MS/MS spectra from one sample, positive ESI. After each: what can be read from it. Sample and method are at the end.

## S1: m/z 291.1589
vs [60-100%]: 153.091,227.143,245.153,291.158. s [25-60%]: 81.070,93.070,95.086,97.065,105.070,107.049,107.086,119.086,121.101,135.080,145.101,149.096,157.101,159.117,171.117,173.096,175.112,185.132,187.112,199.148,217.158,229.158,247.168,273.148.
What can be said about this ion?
No confident match or formula. RT = 4.6 min

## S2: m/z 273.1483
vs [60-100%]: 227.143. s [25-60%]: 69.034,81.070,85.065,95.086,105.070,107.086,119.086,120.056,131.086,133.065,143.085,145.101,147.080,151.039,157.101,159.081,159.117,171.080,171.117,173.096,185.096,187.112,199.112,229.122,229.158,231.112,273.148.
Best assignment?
Ion formula C17H21O3+; adduct and structure open. RT = 4.5 min.
Peak formulas, by exact mass: 69.034 C4H5O+; 81.070 C6H9+; 85.065 C5H9O+; 95.086 C7H11+; 105.070 C8H9+; 107.086 C8H11+; 119.086 C9H11+; 133.065 C9H9O+; 143.085 C11H11+; 151.039 C8H7O3+; 157.101 C12H13+; 159.081 C11H11O+; 171.080 C12H11O+; 171.117 C13H15+; 173.096 C12H13O+; 185.096 C13H13O+ (loss of C4H8O2); 187.112 C13H15O+ (loss of C4H6O2); 199.112 C14H15O+ (loss of C3H6O2); 227.143 C16H19O+ (loss of CH2O2); 229.122 C15H17O2+ (loss of C2H4O); 229.158 C16H21O+ (loss of CO2); 273.148 C17H21O3+ precursor

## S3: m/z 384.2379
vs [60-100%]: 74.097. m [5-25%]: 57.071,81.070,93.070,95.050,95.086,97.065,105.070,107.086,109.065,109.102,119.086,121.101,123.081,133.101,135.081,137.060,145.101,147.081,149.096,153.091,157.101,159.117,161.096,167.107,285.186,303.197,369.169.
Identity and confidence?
Ion formula C20H34NO6+; adduct and structure open. RT = 4.5 min.
Peak formulas, by exact mass: 57.071 C4H9+; 81.070 C6H9+; 93.070 C7H9+; 95.050 C6H7O+; 95.086 C7H11+; 97.065 C6H9O+; 105.070 C8H9+; 107.086 C8H11+; 109.065 C7H9O+; 109.102 C8H13+; 119.086 C9H11+; 137.060 C8H9O2+; 153.091 C9H13O2+; 157.101 C12H13+; 161.096 C11H13O+; 167.107 C10H15O2+; 285.186 C19H25O2+ (loss of CH9NO4); 303.197 C19H27O3+ (loss of CH7NO3)

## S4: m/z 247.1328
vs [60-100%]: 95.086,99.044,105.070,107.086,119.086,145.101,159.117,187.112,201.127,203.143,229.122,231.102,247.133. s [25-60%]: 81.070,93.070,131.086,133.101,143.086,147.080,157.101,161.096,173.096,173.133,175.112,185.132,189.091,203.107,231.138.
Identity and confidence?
Ion formula C15H19O3+; adduct and structure open. RT = 4.6 min.
Peak formulas, by exact mass: 81.070 C6H9+; 93.070 C7H9+; 95.086 C7H11+; 99.044 C5H7O2+; 105.070 C8H9+; 107.086 C8H11+; 119.086 C9H11+; 143.086 C11H11+; 157.101 C12H13+ (loss of C3H6O3); 161.096 C11H13O+ (loss of C4H6O2); 173.096 C12H13O+ (loss of C3H6O2); 173.133 C13H17+ (loss of C2H2O3); 175.112 C12H15O+ (loss of C3H4O2); 185.132 C14H17+ (loss of CH2O3); 187.112 C13H15O+ (loss of C2H4O2); 189.091 C12H13O2+ (loss of C3H6O); 201.127 C14H17O+ (loss of CH2O2); 203.107 C13H15O2+ (loss of C2H4O); 203.143 C14H19O+ (loss of CO2); 229.122 C15H17O2+ (loss of H2O); 231.102 C14H15O3+ (loss of CH4); 247.133 C15H19O3+ precursor

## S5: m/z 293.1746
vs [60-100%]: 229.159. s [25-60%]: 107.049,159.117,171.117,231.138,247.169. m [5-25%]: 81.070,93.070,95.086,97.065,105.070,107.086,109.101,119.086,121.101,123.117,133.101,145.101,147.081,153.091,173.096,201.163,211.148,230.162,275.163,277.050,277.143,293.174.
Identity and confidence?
Likely formula C17H24O4 ([M+H]+, ion C17H25O4+). RT = 4.6 min.
Ranked candidates for C17H24O4 [M+H]+: Aquilarabietic acid K, CC1(C(=O)O)CCCC2(C)C3CCC(=O)CC3C(=O)CC12: 40%; CC1(C(=O)O)CCCC2(C)C1CCC13OC1C(=O)CCC23: 6%; CC1(C(=O)O)CCCC2(C)C1CCC1=CC(=O)CCC12O: 5%; something else: 49%
Peak formulas, by exact mass: 81.070 C6H9+; 93.070 C7H9+; 95.086 C7H11+; 97.065 C6H9O+; 105.070 C8H9+; 107.049 C7H7O+; 107.086 C8H11+; 109.101 C8H13+; 119.086 C9H11+; 123.117 C9H15+; 153.091 C9H13O2+; 171.117 C13H15+; 173.096 C12H13O+; 201.163 C15H21+ (loss of C2H4O4); 211.148 C16H19+ (loss of CH6O4); 229.159 C16H21O+ (loss of CH2O2 + H2O); 231.138 C15H19O2+ (loss of C2H6O2); 247.169 C16H23O2+ (loss of CH2O2); 293.174 C17H25O4+ precursor

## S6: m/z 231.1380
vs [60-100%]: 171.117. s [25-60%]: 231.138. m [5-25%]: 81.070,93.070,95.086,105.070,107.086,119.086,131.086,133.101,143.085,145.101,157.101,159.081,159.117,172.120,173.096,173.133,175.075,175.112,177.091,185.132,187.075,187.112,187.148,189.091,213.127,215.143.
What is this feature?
Ion formula C15H19O2+; adduct and structure open. RT = 4.6 min.
Peak formulas, by exact mass: 81.070 C6H9+; 93.070 C7H9+; 95.086 C7H11+; 105.070 C8H9+; 107.086 C8H11+; 119.086 C9H11+; 143.085 C11H11+ (loss of C4H8O2); 157.101 C12H13+ (loss of C3H6O2); 159.081 C11H11O+ (loss of C4H8O); 171.117 C13H15+ (loss of C2H4O2); 173.096 C12H13O+ (loss of C3H6O); 173.133 C13H17+ (loss of C2H2O2); 175.075 C11H11O2+ (loss of C4H8); 175.112 C12H15O+ (loss of C3H4O); 177.091 C11H13O2+ (loss of C4H6); 185.132 C14H17+ (loss of CH2O2); 187.075 C12H11O2+ (loss of C3H8); 187.112 C13H15O+ (loss of C2H4O); 187.148 C14H19+ (loss of CO2); 189.091 C12H13O2+ (loss of C3H6); 213.127 C15H17O+ (loss of H2O); 231.138 C15H19O2+ precursor

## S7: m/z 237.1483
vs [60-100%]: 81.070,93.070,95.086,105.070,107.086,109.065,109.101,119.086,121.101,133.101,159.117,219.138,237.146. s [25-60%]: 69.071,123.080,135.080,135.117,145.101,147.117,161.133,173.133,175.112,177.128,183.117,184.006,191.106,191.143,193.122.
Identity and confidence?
Unknown. RT = 4.5 min

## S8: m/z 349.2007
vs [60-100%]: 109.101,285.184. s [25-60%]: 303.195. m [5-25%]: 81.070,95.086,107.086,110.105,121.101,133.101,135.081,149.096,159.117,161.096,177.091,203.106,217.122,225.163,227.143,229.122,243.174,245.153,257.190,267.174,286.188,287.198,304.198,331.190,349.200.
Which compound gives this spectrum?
Likely formula C20H28O5 ([M+H]+, ion C20H29O5+). RT = 4.6 min.
Peak formulas, by exact mass: 81.070 C6H9+; 95.086 C7H11+; 107.086 C8H11+; 109.101 C8H13+; 161.096 C11H13O+; 177.091 C11H13O2+; 203.106 C13H15O2+; 217.122 C14H17O2+; 225.163 C17H21+; 227.143 C16H19O+; 229.122 C15H17O2+; 243.174 C17H23O+; 245.153 C16H21O2+; 257.190 C18H25O+ (loss of C2H4O4); 331.190 C20H27O4+ (loss of H2O); 349.200 C20H29O5+ precursor

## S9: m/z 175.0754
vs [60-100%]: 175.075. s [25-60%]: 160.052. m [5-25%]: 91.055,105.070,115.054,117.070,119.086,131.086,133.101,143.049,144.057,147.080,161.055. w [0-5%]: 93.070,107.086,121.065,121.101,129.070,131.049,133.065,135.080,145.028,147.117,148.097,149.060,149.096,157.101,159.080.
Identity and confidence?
Ion formula C11H11O2+; adduct and structure open. RT = 4.6 min.
Peak formulas, by exact mass: 91.055 C7H7+ (loss of C4H4O2); 93.070 C7H9+ (loss of C4H2O2); 105.070 C8H9+ (loss of C3H2O2); 115.054 C9H7+ (loss of C2H4O2); 117.070 C9H9+ (loss of C2H2O2); 119.086 C9H11+ (loss of C2O2); 121.065 C8H9O+ (loss of C3H2O); 129.070 C10H9+ (loss of CH2O2); 131.049 C9H7O+ (loss of C2H4O); 133.065 C9H9O+ (loss of C2H2O); 143.049 C10H7O+ (loss of CH4O); 144.057 C10H8O+•; 145.028 C9H5O2+ (loss of C2H6); 149.060 C9H9O2+ (loss of C2H2); 160.052 C10H8O2+•; 175.075 C11H11O2+ precursor

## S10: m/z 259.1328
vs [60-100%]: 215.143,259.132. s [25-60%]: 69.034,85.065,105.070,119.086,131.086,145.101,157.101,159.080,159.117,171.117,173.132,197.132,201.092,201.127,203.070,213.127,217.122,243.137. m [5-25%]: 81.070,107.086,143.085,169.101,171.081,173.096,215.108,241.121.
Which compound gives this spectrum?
Ion formula C16H19O3+; adduct and structure open. RT = 4.6 min.
Peak formulas, by exact mass: 69.034 C4H5O+; 81.070 C6H9+; 85.065 C5H9O+; 105.070 C8H9+; 107.086 C8H11+; 119.086 C9H11+; 143.085 C11H11+; 157.101 C12H13+; 159.080 C11H11O+; 169.101 C13H13+ (loss of C3H6O3); 171.081 C12H11O+ (loss of C4H8O2); 171.117 C13H15+ (loss of C3H4O3); 173.096 C12H13O+ (loss of C4H6O2); 173.132 C13H17+ (loss of C3H2O3); 197.132 C15H17+ (loss of CH2O3); 201.092 C13H13O2+ (loss of C3H6O); 201.127 C14H17O+ (loss of C2H2O2); 203.070 C12H11O3+ (loss of C4H8); 213.127 C15H17O+ (loss of CH2O2); 215.108 C14H15O2+ (loss of C2H4O); 215.143 C15H19O+ (loss of CO2); 217.122 C14H17O2+ (loss of C2H2O); 259.132 C16H19O3+ precursor

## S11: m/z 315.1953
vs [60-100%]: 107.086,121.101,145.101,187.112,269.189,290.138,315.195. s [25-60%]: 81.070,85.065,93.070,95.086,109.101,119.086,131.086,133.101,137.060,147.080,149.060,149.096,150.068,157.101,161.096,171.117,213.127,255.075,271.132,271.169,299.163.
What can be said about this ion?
Ion formula C20H27O3+; adduct and structure open. RT = 4.5 min.
Ranked candidates for C20H26O3 [M+H]+: 4-Oxoretinoic acid, CC(C=CC1=C(C)C(=O)CCC1(C)C)=CC=CC(C)=CC(=O)O: 12%; something else: 88%
Peak formulas, by exact mass: 81.070 C6H9+; 85.065 C5H9O+; 93.070 C7H9+; 95.086 C7H11+; 107.086 C8H11+; 109.101 C8H13+; 119.086 C9H11+; 137.060 C8H9O2+; 149.060 C9H9O2+; 150.068 C9H10O2+•; 157.101 C12H13+; 161.096 C11H13O+; 171.117 C13H15+; 187.112 C13H15O+; 213.127 C15H17O+; 315.195 C20H27O3+ precursor

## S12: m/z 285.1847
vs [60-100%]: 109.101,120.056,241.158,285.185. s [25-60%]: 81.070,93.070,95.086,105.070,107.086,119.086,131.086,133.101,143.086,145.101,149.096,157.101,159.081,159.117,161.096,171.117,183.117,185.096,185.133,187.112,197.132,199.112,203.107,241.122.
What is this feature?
Ion formula C19H25O2+; adduct and structure open. RT = 4.5 min.
Peak formulas, by exact mass: 81.070 C6H9+; 93.070 C7H9+; 95.086 C7H11+; 105.070 C8H9+; 107.086 C8H11+; 109.101 C8H13+; 119.086 C9H11+; 143.086 C11H11+; 157.101 C12H13+; 159.081 C11H11O+; 161.096 C11H13O+; 171.117 C13H15+; 183.117 C14H15+; 185.096 C13H13O+; 185.133 C14H17+; 187.112 C13H15O+ (loss of C6H10O); 197.132 C15H17+ (loss of C4H8O2); 199.112 C14H15O+ (loss of C5H10O); 203.107 C13H15O2+ (loss of C6H10); 241.122 C16H17O2+ (loss of C3H8); 241.158 C17H21O+ (loss of C2H4O); 285.185 C19H25O2+ precursor

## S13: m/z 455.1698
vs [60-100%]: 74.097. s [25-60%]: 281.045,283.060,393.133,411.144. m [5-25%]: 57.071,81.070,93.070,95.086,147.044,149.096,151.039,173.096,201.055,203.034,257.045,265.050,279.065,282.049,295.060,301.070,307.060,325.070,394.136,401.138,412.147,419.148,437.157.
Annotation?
The ion is best explained as C19H20FN10O3+. RT = 4.6 min.
Peak formulas, by exact mass: 57.071 C4H9+; 74.097 C4H12N+; 81.070 C6H9+; 95.086 C7H11+; 147.044 C9H7O2+; 151.039 C8H7O3+; 279.065 C10H8FN6O3+; 301.070 C10H6FN10O+; 325.070 C12H6FN10O+; 393.133 C17H14FN10O+ (loss of C2H6O2); 401.138 C19H14FN10+ (loss of 3 H2O); 411.144 C17H16FN10O2+ (loss of C2H4O); 419.148 C19H16FN10O+ (loss of 2 H2O)

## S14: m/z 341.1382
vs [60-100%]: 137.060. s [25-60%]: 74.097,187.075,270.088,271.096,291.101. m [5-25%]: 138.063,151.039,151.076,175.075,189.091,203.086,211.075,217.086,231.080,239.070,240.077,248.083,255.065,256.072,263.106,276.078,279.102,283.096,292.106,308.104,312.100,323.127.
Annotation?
Ion formula C20H21O5+; adduct and structure open. RT = 4.6 min.
Peak formulas, by exact mass: 137.060 C8H9O2+; 151.039 C8H7O3+; 151.076 C9H11O2+; 175.075 C11H11O2+; 187.075 C12H11O2+; 189.091 C12H13O2+; 203.086 C16H11+; 211.075 C14H11O2+; 217.086 C13H13O3+; 231.080 C17H11O+; 239.070 C15H11O3+; 255.065 C15H11O4+ (loss of C5H10O); 270.088 C16H14O4+•; 276.078 C18H12O3+•; 279.102 C18H15O3+ (loss of C2H6O2); 283.096 C17H15O4+ (loss of C3H6O); 291.101 C19H15O3+ (loss of CH6O2); 323.127 C20H19O4+ (loss of H2O)

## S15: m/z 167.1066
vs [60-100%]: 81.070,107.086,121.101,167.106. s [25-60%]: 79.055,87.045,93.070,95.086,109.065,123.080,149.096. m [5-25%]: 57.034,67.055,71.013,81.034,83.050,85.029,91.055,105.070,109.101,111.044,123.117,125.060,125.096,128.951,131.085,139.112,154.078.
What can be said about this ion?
Ion formula C10H15O2+; adduct and structure open. RT = 4.6 min.
Peak formulas, by exact mass: 57.034 C3H5O+; 67.055 C5H7+; 71.013 C3H3O2+ (loss of C7H12); 79.055 C6H7+ (loss of C4H8O2); 81.034 C5H5O+ (loss of C5H10O); 81.070 C6H9+ (loss of C4H6O2); 83.050 C5H7O+ (loss of C5H8O); 85.029 C4H5O2+ (loss of C6H10); 87.045 C4H7O2+ (loss of C6H8); 91.055 C7H7+ (loss of C3H8O2); 93.070 C7H9+ (loss of C3H6O2); 95.086 C7H11+ (loss of C3H4O2); 105.070 C8H9+ (loss of C2H6O2); 107.086 C8H11+ (loss of C2H4O2); 109.065 C7H9O+ (loss of C3H6O); 109.101 C8H13+ (loss of C2H2O2); 111.044 C6H7O2+ (loss of C4H8); 123.117 C9H15+ (loss of CO2); 125.060 C7H9O2+ (loss of C3H6); 125.096 C8H13O+ (loss of C2H2O); 139.112 C9H15O+ (loss of CO); 167.106 C10H15O2+ precursor

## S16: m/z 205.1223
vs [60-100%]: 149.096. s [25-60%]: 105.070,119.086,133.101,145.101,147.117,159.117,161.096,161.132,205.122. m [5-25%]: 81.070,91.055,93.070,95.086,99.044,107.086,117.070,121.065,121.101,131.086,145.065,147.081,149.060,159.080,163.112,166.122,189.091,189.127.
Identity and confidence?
Ion formula C13H17O2+; adduct and structure open. RT = 4.5 min.
Peak formulas, by exact mass: 81.070 C6H9+; 91.055 C7H7+; 93.070 C7H9+; 95.086 C7H11+; 99.044 C5H7O2+; 105.070 C8H9+; 107.086 C8H11+ (loss of C5H6O2); 117.070 C9H9+ (loss of C4H8O2); 119.086 C9H11+ (loss of C4H6O2); 121.065 C8H9O+ (loss of C5H8O); 145.065 C10H9O+ (loss of C3H8O); 147.117 C11H15+ (loss of C2H2O2); 149.060 C9H9O2+ (loss of C4H8); 159.080 C11H11O+ (loss of C2H6O); 161.096 C11H13O+ (loss of C2H4O); 161.132 C12H17+ (loss of CO2); 163.112 C11H15O+ (loss of C2H2O); 189.091 C12H13O2+ (loss of CH4); 205.122 C13H17O2+ precursor

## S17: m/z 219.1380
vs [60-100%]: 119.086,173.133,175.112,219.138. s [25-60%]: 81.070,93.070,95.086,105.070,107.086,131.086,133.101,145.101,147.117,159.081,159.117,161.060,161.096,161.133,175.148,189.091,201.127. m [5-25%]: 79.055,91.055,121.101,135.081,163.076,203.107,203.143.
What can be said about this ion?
Ion formula C14H19O2+; adduct and structure open. RT = 4.5 min.
Peak formulas, by exact mass: 79.055 C6H7+; 81.070 C6H9+; 91.055 C7H7+; 93.070 C7H9+; 95.086 C7H11+; 105.070 C8H9+; 107.086 C8H11+; 119.086 C9H11+; 147.117 C11H15+ (loss of C3H4O2); 159.081 C11H11O+ (loss of C3H8O); 161.060 C10H9O2+ (loss of C4H10); 161.096 C11H13O+ (loss of C3H6O); 161.133 C12H17+ (loss of C2H2O2); 163.076 C10H11O2+ (loss of C4H8); 173.133 C13H17+ (loss of CH2O2); 175.112 C12H15O+ (loss of C2H4O); 175.148 C13H19+ (loss of CO2); 189.091 C12H13O2+ (loss of C2H6); 201.127 C14H17O+ (loss of H2O); 203.107 C13H15O2+ (loss of CH4); 219.138 C14H19O2+ precursor

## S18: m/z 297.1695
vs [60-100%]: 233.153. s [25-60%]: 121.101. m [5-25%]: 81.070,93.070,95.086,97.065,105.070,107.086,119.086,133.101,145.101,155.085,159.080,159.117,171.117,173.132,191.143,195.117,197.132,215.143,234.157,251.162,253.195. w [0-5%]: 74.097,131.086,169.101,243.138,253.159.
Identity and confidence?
Likely formula C16H24O5 ([M+H]+, ion C16H25O5+). RT = 4.5 min.
Peak formulas, by exact mass: 81.070 C6H9+; 93.070 C7H9+; 95.086 C7H11+; 97.065 C6H9O+; 105.070 C8H9+; 107.086 C8H11+; 119.086 C9H11+; 155.085 C12H11+; 159.080 C11H11O+; 169.101 C13H13+; 171.117 C13H15+; 173.132 C13H17+; 191.143 C13H19O+; 195.117 C15H15+; 197.132 C15H17+; 215.143 C15H19O+ (loss of CH6O4); 233.153 C15H21O2+ (loss of CH2O2 + H2O); 243.138 C16H19O2+ (loss of 3 H2O)

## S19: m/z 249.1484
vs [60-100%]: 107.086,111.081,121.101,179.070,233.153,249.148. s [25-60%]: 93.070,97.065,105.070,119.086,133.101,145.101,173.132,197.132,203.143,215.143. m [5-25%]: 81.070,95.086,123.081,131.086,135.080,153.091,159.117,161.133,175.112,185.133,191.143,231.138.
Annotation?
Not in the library, but it fragments like 6,7-bis(hydroxymethyl)-4,9a-dimethyl-2,7,8,9-tetrahydro-1H-benzo[7]annulen-3-one (CC1=C2C=C(CO)C(CO)CCC2(C)CCC1=O) offset by -2.0157 = -H2. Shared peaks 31, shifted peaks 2. Formula C15H20O3, [M+H]+. Treat the relationship as a lead only. RT = 4.5 min.
Peak formulas, by exact mass: 81.070 C6H9+; 93.070 C7H9+; 95.086 C7H11+; 97.065 C6H9O+; 105.070 C8H9+; 107.086 C8H11+; 111.081 C7H11O+; 119.086 C9H11+; 161.133 C12H17+ (loss of C3H4O3); 173.132 C13H17+ (loss of C2H4O3); 175.112 C12H15O+ (loss of C3H6O2); 185.133 C14H17+ (loss of CH2O2 + H2O); 191.143 C13H19O+ (loss of C2H2O2); 203.143 C14H19O+ (loss of CH2O2); 231.138 C15H19O2+ (loss of H2O); 249.148 C15H21O3+ precursor

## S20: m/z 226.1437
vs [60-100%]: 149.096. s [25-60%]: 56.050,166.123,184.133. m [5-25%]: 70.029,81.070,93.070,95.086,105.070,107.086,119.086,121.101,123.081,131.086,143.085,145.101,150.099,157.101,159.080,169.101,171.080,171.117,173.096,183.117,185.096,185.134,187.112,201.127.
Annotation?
Ion formula C12H20NO3+; adduct and structure open. RT = 4.6 min.
Peak formulas, by exact mass: 56.050 C3H6N+; 70.029 C3H4NO+; 81.070 C6H9+; 93.070 C7H9+; 95.086 C7H11+; 105.070 C8H9+; 107.086 C8H11+; 119.086 C9H11+; 143.085 C11H11+ (loss of CH9NO3); 159.080 C11H11O+ (loss of CH9NO2); 166.123 C10H16NO+ (loss of C2H4O2); 173.096 C12H13O+ (loss of 2 H2O + NH3); 184.133 C10H18NO2+ (loss of C2H2O)

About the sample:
Source given for the study: environmental samples
Instrument: Q Exactive HF
Preparation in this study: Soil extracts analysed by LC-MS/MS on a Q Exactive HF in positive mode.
Setting: forest
Material: forest soil
Method: positive mode LC-MS/MS, Q Exactive HF
Study: Tuebingen Forest Soil Meta-Metabolome
